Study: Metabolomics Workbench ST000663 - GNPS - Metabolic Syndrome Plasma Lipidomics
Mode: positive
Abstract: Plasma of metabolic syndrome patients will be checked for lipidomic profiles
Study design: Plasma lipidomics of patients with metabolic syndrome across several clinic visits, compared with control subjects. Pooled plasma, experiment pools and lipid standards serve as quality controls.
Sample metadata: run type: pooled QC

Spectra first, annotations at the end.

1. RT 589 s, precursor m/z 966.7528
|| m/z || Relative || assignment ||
|| 603.5212 || 300 || C38H69NO4+• ||
|| 621.4875 || 1914 || C41H65O4+ ||
|| 695.5181 || 307 ||  ||
|| 745.6160 || 445 ||  ||
|| 766.7208 || 258 || C55H92N+ ||
|| 771.6292 || 258 || C52H83O4+ (C11H17NO2 lost) ||
|| 931.7723 || 568 ||  ||
|| 949.7299 || 573 || C63H97O6+ (NH3 lost) ||
|| 949.7966 || 323 ||  ||
|| 966.7554 || 10000 || C63H100NO6+ precursor ||
2. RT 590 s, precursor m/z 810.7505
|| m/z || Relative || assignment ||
|| 88.1129 || 1182 || C5H14N+ ||
|| 184.0746 || 2053 ||  ||
|| 184.0933 || 402 ||  ||
|| 523.4704 || 1017 || C33H63O4+ ||
|| 551.4987 || 696 ||  ||
|| 551.5132 || 2682 ||  ||
|| 579.5245 || 2853 ||  ||
|| 810.7470 || 10000 || C50H100NO6+ precursor ||
3. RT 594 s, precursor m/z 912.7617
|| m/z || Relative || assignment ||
|| 88.1139 || 393 ||  ||
|| 339.2810 || 327 ||  ||
|| 577.5132 || 1110 ||  ||
|| 601.5180 || 5547 || C39H69O4+ ||
|| 603.5269 || 3210 ||  ||
|| 613.4858 || 616 ||  ||
|| 625.5250 || 1200 ||  ||
|| 895.7048 || 319 ||  ||
|| 895.7415 || 2469 || C57H99O7+ (NH3 lost) ||
|| 912.7595 || 10000 || C57H102NO7+ precursor ||
4. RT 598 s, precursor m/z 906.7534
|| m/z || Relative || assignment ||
|| 311.2386 || 244 ||  ||
|| 341.0175 || 205 ||  ||
|| 561.4844 || 1229 || C36H65O4+ ||
|| 585.4871 || 469 || C38H65O4+ ||
|| 587.5002 || 739 || C38H67O4+ ||
|| 609.5086 || 205 || C37H69O6+ ||
|| 665.5088 || 214 ||  ||
|| 824.6768 || 858 || C52H90NO6+ (C6H10 lost) ||
|| 889.7305 || 1074 || C58H97O6+ (NH3 lost) ||
|| 906.7477 || 10000 || C58H100NO6+ precursor ||
5. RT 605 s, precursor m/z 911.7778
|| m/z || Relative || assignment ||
|| 59.0634 || 569 ||  ||
|| 59.0721 || 193 ||  ||
|| 263.2305 || 148 ||  ||
|| 337.2795 || 323 ||  ||
|| 597.4888 || 1869 || C39H65O4+ ||
|| 599.5021 || 4548 || C39H67O4+ ||
|| 601.5190 || 2163 || C39H69O4+ ||
|| 861.7112 || 201 ||  ||
|| 879.7665 || 677 ||  ||
|| 911.7762 || 10000 || C57H103N2O6+ precursor ||
6. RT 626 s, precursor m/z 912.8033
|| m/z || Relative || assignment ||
|| 589.5140 || 832 ||  ||
|| 591.5427 || 554 ||  ||
|| 601.5273 || 757 ||  ||
|| 612.5970 || 594 ||  ||
|| 613.5189 || 970 || C40H69O4+ ||
|| 615.5402 || 1521 ||  ||
|| 617.5383 || 681 || C39H71NO4+• ||
|| 625.5160 || 548 || C41H69O4+ ||
|| 894.8569 || 1399 ||  ||
|| 912.8027 || 10000 || C58H106NO6+ precursor ||
7. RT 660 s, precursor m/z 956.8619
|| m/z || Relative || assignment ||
|| 599.5030 || 1754 || C39H67O4+ ||
|| 601.5152 || 327 || C39H69O4+ ||
|| 629.5458 || 175 ||  ||
|| 633.5817 || 251 || C41H77O4+ ||
|| 655.5667 || 503 || C43H75O4+ ||
|| 657.5793 || 986 || C43H77O4+ ||
|| 659.5952 || 2727 || C43H79O4+ ||
|| 661.6130 || 580 || C43H81O4+ ||
|| 939.8290 || 1114 ||  ||
|| 956.8627 || 10000 || C61H114NO6+ precursor ||
8. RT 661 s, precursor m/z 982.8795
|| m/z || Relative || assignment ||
|| 599.4996 || 850 || C39H67O4+ ||
|| 685.5995 || 1207 || C44H79NO4+• ||
|| 685.6314 || 752 || C42H85O6+ ||
|| 687.6191 || 392 ||  ||
|| 687.6443 || 502 ||  ||
|| 919.5837 || 363 ||  ||
|| 965.7300 || 986 ||  ||
|| 965.8131 || 521 ||  ||
|| 965.8530 || 1730 || C63H113O6+ (NH3 lost) ||
|| 982.8761 || 10000 || C63H116NO6+ precursor ||

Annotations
1 (966.7528): Ion formula C63H100NO6+; adduct and structure open. Estimated probability 0.96.
2 (810.7505): Level 4: C50H100NO6+.
3 (912.7617): Ion formula C57H102NO7+; adduct and structure open. Estimated probability 0.99.
4 (906.7534): Ion formula C58H100NO6+; adduct and structure open. Likely class: Glycerolipids. Estimated probability 0.99.
5 (911.7778): Ion formula C57H103N2O6+; adduct and structure open. This ion alone may not settle the call. Estimated probability 0.93.
6 (912.8033): Ion formula C58H106NO6+; adduct and structure open. Estimated probability 0.99.
7 (956.8619): Ion formula C61H114NO6+; adduct and structure open. Estimated probability 1.00.
8 (982.8795): Ion formula C63H116NO6+; adduct and structure open. Likely class: Glycerolipids.
